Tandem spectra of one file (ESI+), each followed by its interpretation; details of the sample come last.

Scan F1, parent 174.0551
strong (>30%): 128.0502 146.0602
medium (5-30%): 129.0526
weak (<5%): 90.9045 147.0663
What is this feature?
The ion is C10H8NO2+. Likely class: Indoles and derivatives. Retention 1.4 min.
Chance of each structure for C10H9NO3 [M+H-H2O]+: 0.30 (2-oxo-2,3-dihydro-1H-indol-3-yl)acetic acid, O=C(O)CC1C(O)=Nc2ccccc21 | 0.70 something else
Fragment ions: 128.0502 C9H6N+ loss of CH2O2 | 146.0602 C9H8NO+ loss of CO

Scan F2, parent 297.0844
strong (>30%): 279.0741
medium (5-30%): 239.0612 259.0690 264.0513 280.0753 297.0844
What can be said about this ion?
[M+H]+ of C14H11F3N2O2: Flunixin, Cc1c(Nc2ncccc2C(=O)O)cccc1C(F)(F)F. Likely class: Benzene and substituted derivatives. Retention 4.8 min.
Chance of each structure for C14H11F3N2O2 [M+H]+: 1.00 Flunixin, Cc1c(Nc2ncccc2C(=O)O)cccc1C(F)(F)F | 0.00 something else
Fragment ions: 264.0513 C13H7F3N2O+• | 279.0741 C14H10F3N2O+ loss of H2O | 297.0844 precursor

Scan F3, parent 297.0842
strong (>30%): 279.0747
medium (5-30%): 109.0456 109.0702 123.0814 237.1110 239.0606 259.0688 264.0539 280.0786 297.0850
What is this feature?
[M+H]+ of C14H11F3N2O2: Flunixin, Cc1c(Nc2ncccc2C(=O)O)cccc1C(F)(F)F. Likely class: Benzene and substituted derivatives. Retention 5.0 min.
Chance of each structure for C14H11F3N2O2 [M+H]+: 0.97 Flunixin, Cc1c(Nc2ncccc2C(=O)O)cccc1C(F)(F)F | 0.03 something else
Fragment ions: 279.0747 C14H10F3N2O+ loss of H2O | 297.0850 precursor

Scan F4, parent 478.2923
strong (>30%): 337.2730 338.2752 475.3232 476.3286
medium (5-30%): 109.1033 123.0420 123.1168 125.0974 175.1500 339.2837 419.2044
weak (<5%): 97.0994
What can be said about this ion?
Level 3: LPE 18:2 | C23H44NO7P | [M+H]+. Retention 6.1 min.
Fragment ions: 123.1168 C9H15+ | 125.0974 C8H13O+

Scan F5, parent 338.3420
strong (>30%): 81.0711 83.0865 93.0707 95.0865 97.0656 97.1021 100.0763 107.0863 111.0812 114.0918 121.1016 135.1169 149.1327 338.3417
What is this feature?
The ion is C22H44NO+. Likely class: Fatty Acyls. Retention 9.1 min.
Fragment ions: 81.0711 C6H9+ | 83.0865 C6H11+ | 93.0707 C7H9+ | 95.0865 C7H11+ | 97.0656 C6H9O+ | 97.1021 C7H13+ | 100.0763 C5H10NO+ | 107.0863 C8H11+ | 111.0812 C7H11O+ | 114.0918 C6H12NO+ | 121.1016 C9H13+ | 135.1169 C10H15+ | 149.1327 C11H17+ | 338.3417 precursor

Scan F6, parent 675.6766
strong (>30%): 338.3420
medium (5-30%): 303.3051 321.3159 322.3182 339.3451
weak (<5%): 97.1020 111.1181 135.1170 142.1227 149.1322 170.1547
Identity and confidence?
The ion is C44H87N2O2+. Likely class: Fatty Acyls. Retention 9.1 min.
Fragment ions: 97.1020 C7H13+ | 111.1181 C8H15+ | 135.1170 C10H15+ | 142.1227 C8H16NO+ | 149.1322 C11H17+ | 170.1547 C10H20NO+ | 303.3051 C22H39+ | 321.3159 C22H41O+ | 338.3420 C22H44NO+

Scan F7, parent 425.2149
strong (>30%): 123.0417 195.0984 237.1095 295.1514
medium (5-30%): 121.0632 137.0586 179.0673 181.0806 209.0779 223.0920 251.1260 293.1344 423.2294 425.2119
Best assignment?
Likely formula C20H34O8 ([M+Na]+, ion C20H34NaO8+). Retention 10.2 min.
Fragment ions: 121.0632 C6H10NaO+ | 137.0586 C6H10NaO2+ | 237.1095 C11H18NaO4+ | 251.1260 C12H20NaO4+ | 295.1514 C14H24NaO5+

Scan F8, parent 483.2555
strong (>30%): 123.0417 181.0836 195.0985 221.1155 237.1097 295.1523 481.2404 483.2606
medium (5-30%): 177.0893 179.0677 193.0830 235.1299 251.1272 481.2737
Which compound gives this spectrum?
Unknown. Retention 10.5 min.

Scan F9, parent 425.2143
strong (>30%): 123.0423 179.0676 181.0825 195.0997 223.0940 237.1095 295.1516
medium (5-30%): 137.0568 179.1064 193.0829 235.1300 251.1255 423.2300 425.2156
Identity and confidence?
Likely formula C20H34O8 ([M+Na]+, ion C20H34NaO8+). Retention 11.8 min.
Fragment ions: 137.0568 C6H10NaO2+ | 179.0676 C8H12NaO3+ | 179.1064 C11H15O2+ | 195.0997 C9H16NaO3+ | 223.0940 C10H16NaO4+ | 237.1095 C11H18NaO4+ | 251.1255 C12H20NaO4+ | 295.1516 C14H24NaO5+ | 425.2156 precursor

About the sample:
Sample origin: Ceratotherium simum simum
MS platform: maXis
Preparation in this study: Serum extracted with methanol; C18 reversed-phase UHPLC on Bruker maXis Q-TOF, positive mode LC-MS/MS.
Material: serum
Extract: methanol
Treatment: undigested
Project: SD Zoo - Rhino serum - 2020
